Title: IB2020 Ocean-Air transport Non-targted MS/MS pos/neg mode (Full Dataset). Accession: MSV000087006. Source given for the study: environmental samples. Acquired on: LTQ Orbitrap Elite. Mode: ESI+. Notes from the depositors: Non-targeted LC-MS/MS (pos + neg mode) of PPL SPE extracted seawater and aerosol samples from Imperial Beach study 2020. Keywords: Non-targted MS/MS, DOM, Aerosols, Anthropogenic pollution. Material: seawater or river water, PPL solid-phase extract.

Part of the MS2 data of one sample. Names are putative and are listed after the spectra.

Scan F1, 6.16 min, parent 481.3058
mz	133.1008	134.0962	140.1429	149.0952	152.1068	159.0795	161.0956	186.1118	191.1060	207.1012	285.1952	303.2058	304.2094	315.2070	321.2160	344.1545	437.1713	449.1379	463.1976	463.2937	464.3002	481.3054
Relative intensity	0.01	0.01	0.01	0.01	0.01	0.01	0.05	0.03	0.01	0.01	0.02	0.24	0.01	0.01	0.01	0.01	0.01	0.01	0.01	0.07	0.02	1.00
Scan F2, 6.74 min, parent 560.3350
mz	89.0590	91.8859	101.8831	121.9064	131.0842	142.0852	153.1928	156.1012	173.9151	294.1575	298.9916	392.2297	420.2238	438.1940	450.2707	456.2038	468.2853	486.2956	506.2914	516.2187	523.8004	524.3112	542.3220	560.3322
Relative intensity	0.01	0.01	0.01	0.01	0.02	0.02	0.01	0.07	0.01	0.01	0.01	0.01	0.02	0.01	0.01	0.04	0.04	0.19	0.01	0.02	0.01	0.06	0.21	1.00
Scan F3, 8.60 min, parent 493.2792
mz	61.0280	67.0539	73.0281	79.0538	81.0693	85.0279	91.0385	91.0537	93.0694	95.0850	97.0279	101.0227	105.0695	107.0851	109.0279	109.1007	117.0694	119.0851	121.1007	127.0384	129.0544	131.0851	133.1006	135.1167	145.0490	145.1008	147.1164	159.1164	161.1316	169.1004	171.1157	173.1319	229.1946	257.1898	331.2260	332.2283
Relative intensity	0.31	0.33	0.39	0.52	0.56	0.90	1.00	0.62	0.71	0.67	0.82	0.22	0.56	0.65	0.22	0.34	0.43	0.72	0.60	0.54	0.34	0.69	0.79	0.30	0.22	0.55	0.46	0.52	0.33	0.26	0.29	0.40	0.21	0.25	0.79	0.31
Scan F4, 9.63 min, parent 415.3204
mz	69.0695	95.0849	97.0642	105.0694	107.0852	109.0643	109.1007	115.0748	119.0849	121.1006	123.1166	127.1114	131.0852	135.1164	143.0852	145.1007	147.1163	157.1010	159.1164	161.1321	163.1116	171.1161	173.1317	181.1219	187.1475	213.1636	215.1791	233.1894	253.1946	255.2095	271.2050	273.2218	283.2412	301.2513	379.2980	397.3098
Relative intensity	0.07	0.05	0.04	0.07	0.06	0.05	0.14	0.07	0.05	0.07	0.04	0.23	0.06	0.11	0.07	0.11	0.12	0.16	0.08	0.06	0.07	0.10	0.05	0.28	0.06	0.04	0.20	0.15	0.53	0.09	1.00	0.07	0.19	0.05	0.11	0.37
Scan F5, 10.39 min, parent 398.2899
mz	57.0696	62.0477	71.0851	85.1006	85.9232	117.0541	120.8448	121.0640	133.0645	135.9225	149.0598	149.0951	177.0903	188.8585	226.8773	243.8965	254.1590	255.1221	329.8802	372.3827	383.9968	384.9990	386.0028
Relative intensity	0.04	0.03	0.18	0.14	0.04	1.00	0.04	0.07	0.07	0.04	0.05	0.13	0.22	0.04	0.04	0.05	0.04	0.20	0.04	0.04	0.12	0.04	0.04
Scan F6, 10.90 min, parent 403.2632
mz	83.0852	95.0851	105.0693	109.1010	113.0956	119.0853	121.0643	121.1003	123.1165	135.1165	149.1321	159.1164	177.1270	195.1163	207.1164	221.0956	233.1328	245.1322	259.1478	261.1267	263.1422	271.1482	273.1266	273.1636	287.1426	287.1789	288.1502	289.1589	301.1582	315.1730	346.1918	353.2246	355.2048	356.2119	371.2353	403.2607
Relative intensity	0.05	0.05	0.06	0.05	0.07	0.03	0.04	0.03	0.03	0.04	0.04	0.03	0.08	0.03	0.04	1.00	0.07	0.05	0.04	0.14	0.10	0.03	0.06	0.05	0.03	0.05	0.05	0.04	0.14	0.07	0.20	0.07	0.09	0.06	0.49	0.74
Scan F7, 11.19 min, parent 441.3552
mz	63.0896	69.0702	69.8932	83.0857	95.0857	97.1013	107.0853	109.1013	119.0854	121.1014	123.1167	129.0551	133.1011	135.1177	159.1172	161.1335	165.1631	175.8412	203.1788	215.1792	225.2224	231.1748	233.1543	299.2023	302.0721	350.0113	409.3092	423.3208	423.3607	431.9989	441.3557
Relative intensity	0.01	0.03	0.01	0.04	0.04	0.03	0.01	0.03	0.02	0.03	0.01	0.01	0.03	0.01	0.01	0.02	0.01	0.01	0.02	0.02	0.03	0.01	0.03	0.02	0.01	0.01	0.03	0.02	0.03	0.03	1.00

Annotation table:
F1 (481.3058): Fragments: 463.2937 C29H39N2O3+, 303.2058 C18H27N2O2+, 285.1952 C18H25N2O+, 186.1118 C9H16NO3+, 161.0956 C11H13O+, 152.1068 C9H14NO+. Ion formula probably C29H41N2O4+. (p = 0.80)
F2 (560.3350): Formula only (level 4): C28H50NO8P, [M+H]+.
F3 (493.2792): Fragment formulas: 91.0385 C3H7O3+, 85.0279 C4H5O2+. The ion is C27H41O8+. (p = 0.97)
F4 (415.3204): The ion is C27H43O3+.
Candidates for C27H42O3 [M+H]+, with the chance of each: 0.22 Smilagenone, CC1CCC2(OC1)OC1CC3C4CCC5CC(=O)CCC5(C)C4CCC3(C)C1C2C; 0.04 CC1CCC2(OC1)OC1C(=O)C3C4CCC5CCCCC5(C)C4CCC3(C)C1C2C; 0.74 other
F5 (398.2899): Assigned ions: 255.1221 C13H19O5+, 177.0903 C11H13O2+, 117.0541 C5H9O3+, 71.0851 C5H11+. C22H40NO5+; most likely C22H36O5 as [M+NH4]+. No structure assigned. (p = 0.94)
F6 (403.2632): Peaks explained: 371.2353 C27H31O+, 301.1582 C22H21O+, 261.1267 C19H17O+, 221.0956 C16H13O+. Ion formula probably C28H35O2+. (p = 0.61)
F7 (441.3552): C24H50NaO5+; most likely C24H50O5 as [M+Na]+. No structure assigned. This ion alone may not settle the call.
